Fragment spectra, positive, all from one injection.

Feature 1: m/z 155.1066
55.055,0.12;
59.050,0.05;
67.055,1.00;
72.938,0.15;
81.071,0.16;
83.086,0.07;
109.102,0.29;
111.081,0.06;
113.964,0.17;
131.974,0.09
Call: Likely formula C9H14O2 ([M+H]+, ion C9H15O2+). Confidence 0.92. Eluted at 4.8 min.
Peak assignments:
- 111.081 C7H11O+ (loss of C2H4O)
- 109.102 C8H13+ (loss of CH2O2)
- 83.086 C6H11+ (loss of C3H4O2)
- 81.071 C6H9+ (loss of C3H6O2)
- 67.055 C5H7+ (loss of C4H8O2)
- 59.050 C3H7O+ (loss of C6H8O)
- 55.055 C4H7+

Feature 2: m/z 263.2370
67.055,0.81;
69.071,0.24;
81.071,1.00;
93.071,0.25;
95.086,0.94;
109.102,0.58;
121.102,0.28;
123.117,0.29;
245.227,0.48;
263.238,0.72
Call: Ion formula C18H31O+; adduct and structure open. Likely class: Fatty Acyls. Confidence 1.00. Eluted at 4.8 min.
Peak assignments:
- 263.238 C18H31O+ (precursor)
- 245.227 C18H29+ (loss of H2O)
- 123.117 C9H15+
- 121.102 C9H13+
- 109.102 C8H13+
- 95.086 C7H11+
- 93.071 C7H9+
- 81.071 C6H9+
- 69.071 C5H9+
- 67.055 C5H7+

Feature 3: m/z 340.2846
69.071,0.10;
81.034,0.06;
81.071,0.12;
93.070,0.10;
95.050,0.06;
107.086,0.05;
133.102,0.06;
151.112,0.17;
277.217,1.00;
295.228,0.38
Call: Ion formula C20H38NO3+; adduct and structure open. Confidence 1.00. Eluted at 4.8 min.
Peak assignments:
- 295.228 C18H31O3+ (loss of C2H7N)
- 277.217 C18H29O2+ (loss of C2H9NO)
- 151.112 C10H15O+
- 107.086 C8H11+
- 95.050 C6H7O+
- 93.070 C7H9+
- 81.071 C6H9+
- 81.034 C5H5O+
- 69.071 C5H9+
Chance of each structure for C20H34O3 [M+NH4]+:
- 11-(5-pentylfuran-2-yl)undecanoic acid, CCCCCc1ccc(CCCCCCCCCCC(=O)O)o1: 0.38
- CCCc1oc(CCCCCCCCCCC(=O)O)c(C)c1C: 0.05
- ethyl 9-(5-pentylfuran-2-yl)nonanoate, CCCCCc1ccc(CCCCCCCCC(=O)OCC)o1: 0.04
- something else: 0.53

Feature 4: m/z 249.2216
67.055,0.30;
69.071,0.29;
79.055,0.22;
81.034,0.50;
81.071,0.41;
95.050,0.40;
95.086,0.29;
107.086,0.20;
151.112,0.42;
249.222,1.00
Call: Ion formula C17H29O+; adduct and structure open. Confidence 1.00. Eluted at 4.8 min.
Peak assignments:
- 249.222 C17H29O+ (precursor)
- 151.112 C10H15O+ (loss of C7H14)
- 107.086 C8H11+
- 95.086 C7H11+
- 95.050 C6H7O+
- 81.071 C6H9+
- 81.034 C5H5O+
- 79.055 C6H7+
- 69.071 C5H9+
- 67.055 C5H7+

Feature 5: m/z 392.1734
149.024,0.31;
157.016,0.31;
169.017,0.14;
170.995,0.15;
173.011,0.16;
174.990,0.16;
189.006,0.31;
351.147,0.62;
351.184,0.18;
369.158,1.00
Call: Unknown. Eluted at 4.8 min.

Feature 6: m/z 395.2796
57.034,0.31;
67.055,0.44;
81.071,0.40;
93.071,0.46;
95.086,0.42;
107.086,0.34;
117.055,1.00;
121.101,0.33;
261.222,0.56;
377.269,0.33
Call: Ion formula C23H39O5+; adduct and structure open. Likely class: Glycerolipids. Confidence 0.98. Eluted at 4.9 min.
Peak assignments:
- 377.269 C23H37O4+ (loss of H2O)
- 261.222 C18H29O+
- 121.101 C9H13+
- 117.055 C5H9O3+
- 107.086 C8H11+
- 95.086 C7H11+
- 93.071 C7H9+
- 81.071 C6H9+
- 67.055 C5H7+
- 57.034 C3H5O+

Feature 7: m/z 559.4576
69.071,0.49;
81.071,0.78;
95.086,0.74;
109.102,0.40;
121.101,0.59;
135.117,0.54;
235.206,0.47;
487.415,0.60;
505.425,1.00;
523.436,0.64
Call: Likely formula C32H62O7 ([M+H]+, ion C32H63O7+). Likely class: Fatty Acyls. Confidence 0.97. Eluted at 4.9 min.
Peak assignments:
- 523.436 C32H59O5+ (loss of 2 H2O)
- 505.425 C32H57O4+ (loss of 3 H2O)
- 487.415 C32H55O3+ (loss of H8O4)
- 235.206 C16H27O+
- 135.117 C10H15+
- 121.101 C9H13+
- 109.102 C8H13+
- 95.086 C7H11+
- 81.071 C6H9+
- 69.071 C5H9+
Chance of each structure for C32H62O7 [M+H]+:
- O=C(O)CCCCCCCCC(O)CCCCCCOC(=O)CCCCCCCCC(O)CCCCCCO: 0.10
- O=C(O)CCCCCCCCC(CCCCCCO)OC(=O)CCCCCCCCC(O)CCCCCCO: 0.06
- something else: 0.84

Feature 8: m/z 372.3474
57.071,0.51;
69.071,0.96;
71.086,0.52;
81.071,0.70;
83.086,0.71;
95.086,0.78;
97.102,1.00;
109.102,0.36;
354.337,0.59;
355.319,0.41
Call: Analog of FA 22:1 amide; mass difference +34.0055, +H2O2. Likely C22H45NO3, observed as [M+H]+. The scaffold is a hypothesis. Eluted at 4.9 min.
Peak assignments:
- 109.102 C8H13+
- 97.102 C7H13+
- 95.086 C7H11+
- 83.086 C6H11+
- 81.071 C6H9+
- 71.086 C5H11+
- 69.071 C5H9+
- 57.071 C4H9+

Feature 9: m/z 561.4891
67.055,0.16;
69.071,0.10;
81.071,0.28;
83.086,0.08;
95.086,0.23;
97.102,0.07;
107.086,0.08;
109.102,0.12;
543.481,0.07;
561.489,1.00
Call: Ion formula C36H65O4+; adduct and structure open. Confidence 1.00. Eluted at 4.9 min.
Peak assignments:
- 561.489 C36H65O4+ (precursor)
- 543.481 C36H63O3+ (loss of H2O)
- 109.102 C8H13+
- 107.086 C8H11+
- 97.102 C7H13+
- 95.086 C7H11+
- 83.086 C6H11+
- 81.071 C6H9+
- 69.071 C5H9+
- 67.055 C5H7+
Chance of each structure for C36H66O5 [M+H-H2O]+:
- CCCCCCC(O)CC=CCCCCCCCC(=O)OC(=O)CCCCCCCC=CCC(O)CCCCCC: 0.04
- CCCCCC=CCC(CCCCCCCCC(=O)O)OC(CC=CCCCCC)CCCCCCCCC(=O)O: 0.04
- CCCCCCC(CC=CCCCCCCCC(=O)O)OC(CC=CCCCCCCCC(=O)O)CCCCCC: 0.04
- CCCCCCC(O)CC=CCCCCCCCC(=O)OC(CC=CCCCCCCCC(=O)O)CCCCCC: 0.03
- something else: 0.85

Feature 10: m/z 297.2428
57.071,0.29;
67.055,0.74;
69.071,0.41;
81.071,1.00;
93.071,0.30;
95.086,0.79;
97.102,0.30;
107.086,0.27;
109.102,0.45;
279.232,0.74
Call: Ion formula C18H33O3+; adduct and structure open. Confidence 1.00. Eluted at 5.0 min.
Peak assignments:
- 279.232 C18H31O2+ (loss of H2O)
- 109.102 C8H13+
- 107.086 C8H11+
- 97.102 C7H13+
- 95.086 C7H11+
- 93.071 C7H9+
- 81.071 C6H9+
- 69.071 C5H9+
- 67.055 C5H7+
- 57.071 C4H9+

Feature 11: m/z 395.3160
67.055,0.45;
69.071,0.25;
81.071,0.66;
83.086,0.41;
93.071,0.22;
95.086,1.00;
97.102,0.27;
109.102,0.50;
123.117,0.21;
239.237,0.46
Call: Ion formula C24H43O4+; adduct and structure open. Confidence 1.00. Eluted at 5.0 min.
Peak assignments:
- 239.237 C16H31O+
- 123.117 C9H15+
- 109.102 C8H13+
- 97.102 C7H13+
- 95.086 C7H11+
- 93.071 C7H9+
- 83.086 C6H11+
- 81.071 C6H9+
- 69.071 C5H9+
- 67.055 C5H7+

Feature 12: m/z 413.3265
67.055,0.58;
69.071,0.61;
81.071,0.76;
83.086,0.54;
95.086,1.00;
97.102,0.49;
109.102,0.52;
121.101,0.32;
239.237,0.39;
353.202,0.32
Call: Ion formula C24H45O5+; adduct and structure open. Confidence 1.00. Eluted at 5.1 min.
Peak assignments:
- 239.237 C16H31O+
- 121.101 C9H13+
- 109.102 C8H13+
- 97.102 C7H13+
- 95.086 C7H11+
- 83.086 C6H11+
- 81.071 C6H9+
- 69.071 C5H9+
- 67.055 C5H7+

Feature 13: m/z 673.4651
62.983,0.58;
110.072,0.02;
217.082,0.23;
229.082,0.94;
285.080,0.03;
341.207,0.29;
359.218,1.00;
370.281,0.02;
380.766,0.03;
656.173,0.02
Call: No confident match or formula. Eluted at 5.1 min.

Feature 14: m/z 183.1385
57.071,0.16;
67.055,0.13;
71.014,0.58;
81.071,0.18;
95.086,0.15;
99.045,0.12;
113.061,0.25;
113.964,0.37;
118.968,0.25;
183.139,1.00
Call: Likely formula C11H18O2 ([M+H]+, ion C11H19O2+). Confidence 0.91. Eluted at 5.1 min.
Peak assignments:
- 183.139 C11H19O2+ (precursor)
- 113.061 C6H9O2+ (loss of C5H10)
- 99.045 C5H7O2+ (loss of C6H12)
- 95.086 C7H11+ (loss of C4H8O2)
- 81.071 C6H9+
- 71.014 C3H3O2+
- 67.055 C5H7+
- 57.071 C4H9+
Chance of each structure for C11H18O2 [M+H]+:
- 2-hexyl-2,3-dihydropyran-4-one, CCCCCCC1CC(=O)C=CO1: 0.18
- 4-hexyl-3-hydroxycyclopent-2-en-1-one, CCCCCCC1CC(=O)C=C1O: 0.04
- 3-methyl-2-pentyl-2,3-dihydropyran-4-one, CCCCCC1OC=CC(=O)C1C: 0.04
- 2-methyl-2-pentyl-3H-pyran-4-one, CCCCCC1(C)CC(=O)C=CO1: 0.04
- something else: 0.70

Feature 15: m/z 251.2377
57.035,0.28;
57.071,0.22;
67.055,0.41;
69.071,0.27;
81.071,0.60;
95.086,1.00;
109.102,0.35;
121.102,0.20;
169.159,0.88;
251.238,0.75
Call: Ion formula C17H31O+; adduct and structure open. Likely class: Organooxygen compounds. Confidence 1.00. Eluted at 5.1 min.
Peak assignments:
- 251.238 C17H31O+ (precursor)
- 169.159 C11H21O+ (loss of C6H10)
- 121.102 C9H13+
- 109.102 C8H13+
- 95.086 C7H11+
- 81.071 C6H9+
- 69.071 C5H9+
- 67.055 C5H7+
- 57.071 C4H9+
- 57.035 C3H5O+

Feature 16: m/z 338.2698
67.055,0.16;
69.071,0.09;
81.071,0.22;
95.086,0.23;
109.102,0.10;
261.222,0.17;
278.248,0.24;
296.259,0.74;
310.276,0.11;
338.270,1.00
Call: Ion formula C20H36NO3+; adduct and structure open. Confidence 0.99. Eluted at 5.1 min.
Peak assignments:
- 338.270 C20H36NO3+ (precursor)
- 310.276 C19H36NO2+ (loss of CO)
- 296.259 C18H34NO2+ (loss of C2H2O)
- 278.248 C18H32NO+ (loss of C2H4O2)
- 261.222 C18H29O+ (loss of C2H7NO2)
- 109.102 C8H13+
- 95.086 C7H11+
- 81.071 C6H9+
- 69.071 C5H9+
- 67.055 C5H7+

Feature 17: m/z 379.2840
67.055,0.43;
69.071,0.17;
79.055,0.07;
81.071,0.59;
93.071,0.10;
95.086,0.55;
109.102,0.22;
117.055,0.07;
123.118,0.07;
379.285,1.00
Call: Ion formula C23H39O4+; adduct and structure open. Confidence 1.00. Eluted at 5.1 min.
Peak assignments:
- 379.285 C23H39O4+ (precursor)
- 123.118 C9H15+
- 117.055 C5H9O3+
- 109.102 C8H13+
- 95.086 C7H11+
- 93.071 C7H9+
- 81.071 C6H9+
- 79.055 C6H7+
- 69.071 C5H9+
- 67.055 C5H7+

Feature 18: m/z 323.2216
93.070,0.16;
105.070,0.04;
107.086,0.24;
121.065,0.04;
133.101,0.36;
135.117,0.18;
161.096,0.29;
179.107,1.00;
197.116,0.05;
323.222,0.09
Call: Likely formula C19H30O4 ([M+H]+, ion C19H31O4+). Confidence 0.92. Eluted at 5.2 min.
Peak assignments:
- 323.222 C19H31O4+ (precursor)
- 179.107 C11H15O2+
- 161.096 C11H13O+
- 135.117 C10H15+
- 121.065 C8H9O+
- 107.086 C8H11+
- 105.070 C8H9+
- 93.070 C7H9+

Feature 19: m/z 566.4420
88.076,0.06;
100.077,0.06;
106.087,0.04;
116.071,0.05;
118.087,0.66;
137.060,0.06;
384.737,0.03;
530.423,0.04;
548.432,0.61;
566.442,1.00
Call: Ion formula probably C33H60NO6+. Confidence 0.55. Eluted at 5.2 min.
Peak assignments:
- 566.442 C33H60NO6+ (precursor)
- 548.432 C33H58NO5+ (loss of H2O)
- 530.423 C33H56NO4+ (loss of 2 H2O)
- 137.060 C8H9O2+
- 118.087 C5H12NO2+
- 116.071 C5H10NO2+
- 106.087 C4H12NO2+
- 100.077 C5H10NO+
- 88.076 C4H10NO+

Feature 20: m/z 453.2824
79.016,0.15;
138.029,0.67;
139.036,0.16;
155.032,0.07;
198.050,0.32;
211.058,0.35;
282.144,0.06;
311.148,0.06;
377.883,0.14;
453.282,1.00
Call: Likely formula C23H42O7 ([M+Na]+, ion C23H42NaO7+). Confidence 0.91. Eluted at 5.2 min.
Peak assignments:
- 453.282 C23H42NaO7+ (precursor)
- 311.148 C14H24NaO6+
- 211.058 C8H12NaO5+
- 155.032 C5H8NaO4+
- 139.036 C5H8NaO3+
- 79.016 C3H4NaO+

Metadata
Organism: Plumbago aphylla
Acquired on: Q Exactive
This injection: material: leaves; extract: ethyl acetate (100%); method: Q Exactive, reverse phase C18, ESI positive
Data set: sdiv ecometabolomics toydataset
